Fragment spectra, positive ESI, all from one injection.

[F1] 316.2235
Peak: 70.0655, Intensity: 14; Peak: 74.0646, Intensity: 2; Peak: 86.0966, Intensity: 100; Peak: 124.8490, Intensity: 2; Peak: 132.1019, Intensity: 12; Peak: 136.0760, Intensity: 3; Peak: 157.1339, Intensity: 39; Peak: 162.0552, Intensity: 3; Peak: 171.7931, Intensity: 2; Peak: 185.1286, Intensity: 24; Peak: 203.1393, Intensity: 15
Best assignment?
Likely formula C15H29N3O4 ([M+H]+, ion C15H30N3O4+). Eluted at 160 s.
Structure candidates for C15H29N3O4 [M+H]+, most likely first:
- Leu-Ala-Leu, CC(C)CC(N)C(=O)NC(C)C(=O)NC(CC(C)C)C(=O)O (0.13)
- other (0.87)
Assigned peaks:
- 203.1393 C9H19N2O3+ loss of C6H11NO
- 185.1286 C9H17N2O2+ loss of C6H13NO2
- 157.1339 C8H17N2O+ loss of C7H13NO3
- 132.1019 C6H14NO2+ loss of C9H16N2O2
- 86.0966 C5H12N+
- 70.0655 C4H8N+

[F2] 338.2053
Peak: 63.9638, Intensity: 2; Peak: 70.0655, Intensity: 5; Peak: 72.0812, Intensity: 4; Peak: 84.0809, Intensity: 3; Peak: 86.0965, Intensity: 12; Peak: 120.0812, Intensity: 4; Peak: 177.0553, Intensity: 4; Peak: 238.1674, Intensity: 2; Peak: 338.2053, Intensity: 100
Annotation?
Likely formula C15H29N3O4 ([M+Na]+, ion C15H29N3NaO4+). Another ion of the same compound would help confirm this. Eluted at 170 s.
Assigned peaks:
- 338.2053 precursor
- 238.1674 C13H22N2O2+•
- 177.0553 C10H9O3+ loss of C5H20N3NaO
- 120.0812 C8H10N+
- 86.0965 C5H12N+
- 84.0809 C5H10N+
- 72.0812 C4H10N+
- 70.0655 C4H8N+

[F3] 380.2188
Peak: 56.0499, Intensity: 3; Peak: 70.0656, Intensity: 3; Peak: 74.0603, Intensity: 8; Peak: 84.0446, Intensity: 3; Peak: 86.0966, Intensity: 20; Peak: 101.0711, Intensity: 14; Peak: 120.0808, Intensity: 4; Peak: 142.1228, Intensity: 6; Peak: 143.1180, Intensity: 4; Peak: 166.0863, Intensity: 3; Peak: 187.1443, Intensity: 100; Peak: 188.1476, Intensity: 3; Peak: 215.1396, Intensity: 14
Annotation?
Likely formula C19H29N3O5 ([M+H]+, ion C19H30N3O5+). Class: Polypeptides. Eluted at 167 s.
Structure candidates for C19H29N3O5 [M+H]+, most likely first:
- Thr-Ile-Phe, CCC(C)C(NC(=O)C(N)C(C)O)C(=O)NC(Cc1ccccc1)C(=O)O (0.44)
- Thr-Leu-Phe, CC(C)CC(NC(=O)C(N)C(C)O)C(=O)NC(Cc1ccccc1)C(=O)O (0.07)
- other (0.49)
Assigned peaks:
- 215.1396 C10H19N2O3+ loss of C9H11NO2
- 187.1443 C9H19N2O2+ loss of C10H11NO3
- 142.1228 C8H16NO+
- 120.0808 C8H10N+
- 101.0711 C4H9N2O+
- 86.0966 C5H12N+
- 74.0603 C3H8NO+

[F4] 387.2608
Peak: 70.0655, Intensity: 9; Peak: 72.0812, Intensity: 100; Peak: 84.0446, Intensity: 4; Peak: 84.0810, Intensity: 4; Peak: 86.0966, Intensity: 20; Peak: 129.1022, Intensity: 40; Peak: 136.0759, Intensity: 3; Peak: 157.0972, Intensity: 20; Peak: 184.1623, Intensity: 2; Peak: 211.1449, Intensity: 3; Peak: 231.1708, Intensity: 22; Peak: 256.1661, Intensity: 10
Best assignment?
Likely formula C18H34N4O5 ([M+H]+, ion C18H35N4O5+). Class: Polypeptides. Eluted at 163 s.
Structure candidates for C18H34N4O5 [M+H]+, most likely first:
- CCC(C)C(NC(=O)C(NC(=O)C(NC(=O)CN)C(C)C)C(C)C)C(=O)O (in silico) (0.08)
- CC(C)CC(NC(=O)C(NC(=O)C(NC(=O)CN)C(C)C)C(C)C)C(=O)O (in silico) (0.03)
- other (0.89)
Assigned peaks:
- 256.1661 C12H22N3O3+ loss of C6H13NO2
- 231.1708 C11H23N2O3+ loss of C7H12N2O2
- 157.0972 C7H13N2O2+
- 129.1022 C6H13N2O+
- 86.0966 C5H12N+
- 84.0810 C5H10N+
- 72.0812 C4H10N+
- 70.0655 C4H8N+

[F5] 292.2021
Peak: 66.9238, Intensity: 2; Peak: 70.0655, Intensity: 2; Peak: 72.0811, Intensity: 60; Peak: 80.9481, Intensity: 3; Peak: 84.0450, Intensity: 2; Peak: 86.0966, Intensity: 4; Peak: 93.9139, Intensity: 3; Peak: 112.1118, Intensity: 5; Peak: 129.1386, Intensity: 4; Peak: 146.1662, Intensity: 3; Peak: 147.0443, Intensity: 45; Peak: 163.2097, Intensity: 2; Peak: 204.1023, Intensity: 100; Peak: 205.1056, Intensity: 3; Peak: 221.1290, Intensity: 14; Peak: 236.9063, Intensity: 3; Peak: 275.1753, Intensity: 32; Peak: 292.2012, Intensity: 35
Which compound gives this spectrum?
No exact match. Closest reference: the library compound, NCCCCNCCCNC(=O)C=Cc1ccccc1 ([M+H]+ 276.2070), shifted by +15.9949 (+O). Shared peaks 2, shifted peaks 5. That gives C16H25N3O2 ([M+H]+). Reads as an extra oxygen (hydroxylated or oxidized form). The formula is firmer than the structure. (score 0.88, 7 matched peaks). Eluted at 163 s.
Assigned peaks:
- 292.2012 precursor
- 275.1753 C16H23N2O2+ loss of NH3
- 221.1290 C12H17N2O2+ loss of C4H9N
- 204.1023 C12H14NO2+ loss of C4H12N2
- 147.0443 C9H7O2+ loss of C7H19N3
- 112.1118 C7H14N+ loss of C9H12N2O2
- 72.0811 C4H10N+

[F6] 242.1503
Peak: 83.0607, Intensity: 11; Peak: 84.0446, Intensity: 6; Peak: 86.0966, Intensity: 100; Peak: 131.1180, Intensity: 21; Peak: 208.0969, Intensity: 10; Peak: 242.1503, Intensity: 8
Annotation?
Composition C11H20N3O3+; not identified further. Class: Carboxylic acids and derivatives. Eluted at 163 s.
Assigned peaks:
- 242.1503 precursor
- 131.1180 C6H15N2O+ loss of C5H5NO2
- 86.0966 C5H12N+ loss of C6H8N2O3
- 84.0446 C4H6NO+ loss of C7H14N2O2
- 83.0607 C4H7N2+ loss of C7H13NO3

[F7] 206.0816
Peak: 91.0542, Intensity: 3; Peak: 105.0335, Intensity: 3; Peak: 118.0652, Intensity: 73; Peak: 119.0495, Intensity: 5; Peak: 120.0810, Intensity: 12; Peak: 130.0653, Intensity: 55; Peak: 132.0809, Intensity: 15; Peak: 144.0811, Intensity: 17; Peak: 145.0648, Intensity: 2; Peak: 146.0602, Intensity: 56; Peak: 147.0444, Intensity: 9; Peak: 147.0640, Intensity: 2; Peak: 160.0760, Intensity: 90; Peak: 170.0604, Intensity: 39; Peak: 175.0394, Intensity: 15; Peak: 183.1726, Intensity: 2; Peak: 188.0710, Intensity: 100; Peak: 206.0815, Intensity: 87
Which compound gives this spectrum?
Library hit: Indolelactic acid; C11H11NO3; [M+H]+; O=C(O)C(O)Cc1c[nH]c2ccccc12. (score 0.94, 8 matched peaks). Eluted at 149 s.
Assigned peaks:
- 206.0815 precursor
- 188.0710 C11H10NO2+ loss of H2O
- 170.0604 C11H8NO+ loss of 2 H2O
- 160.0760 C10H10NO+ loss of CH2O2
- 146.0602 C9H8NO+ loss of C2H4O2
- 144.0811 C10H10N+ loss of CH2O3
- 132.0809 C9H10N+ (piece *Cc1c[nH]c2ccccc12)
- 130.0653 C9H8N+ indolylmethyl (quinolinium)
- 118.0652 C8H8N+ (piece *c1c[nH]c2ccccc12)

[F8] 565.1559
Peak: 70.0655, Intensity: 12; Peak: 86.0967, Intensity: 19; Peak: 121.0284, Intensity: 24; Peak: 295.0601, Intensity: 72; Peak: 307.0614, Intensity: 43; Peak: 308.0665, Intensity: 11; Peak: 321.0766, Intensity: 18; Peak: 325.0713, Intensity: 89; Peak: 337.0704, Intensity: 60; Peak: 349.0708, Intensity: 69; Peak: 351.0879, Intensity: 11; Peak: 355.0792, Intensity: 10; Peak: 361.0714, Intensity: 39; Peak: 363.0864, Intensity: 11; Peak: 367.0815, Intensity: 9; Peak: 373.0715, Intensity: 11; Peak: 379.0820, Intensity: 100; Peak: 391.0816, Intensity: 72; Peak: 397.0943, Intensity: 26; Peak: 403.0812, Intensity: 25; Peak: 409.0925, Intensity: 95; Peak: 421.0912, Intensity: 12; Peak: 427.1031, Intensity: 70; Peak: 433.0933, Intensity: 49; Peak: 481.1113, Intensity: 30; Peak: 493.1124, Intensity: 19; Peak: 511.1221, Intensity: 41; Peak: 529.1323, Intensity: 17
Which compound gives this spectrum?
No confident match or formula. Eluted at 155 s.

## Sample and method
Organism: Mus musculus
MS platform: Q Exactive
Preparation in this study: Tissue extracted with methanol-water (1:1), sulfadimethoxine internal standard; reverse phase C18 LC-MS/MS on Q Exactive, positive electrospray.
Run details: extract: methanol-water (1:1); method: reverse phase C18, positive ESI, Q Exactive; material: stomach
Project: ABX 3D Mouse Plates 1-16
Tags: 3DMouse
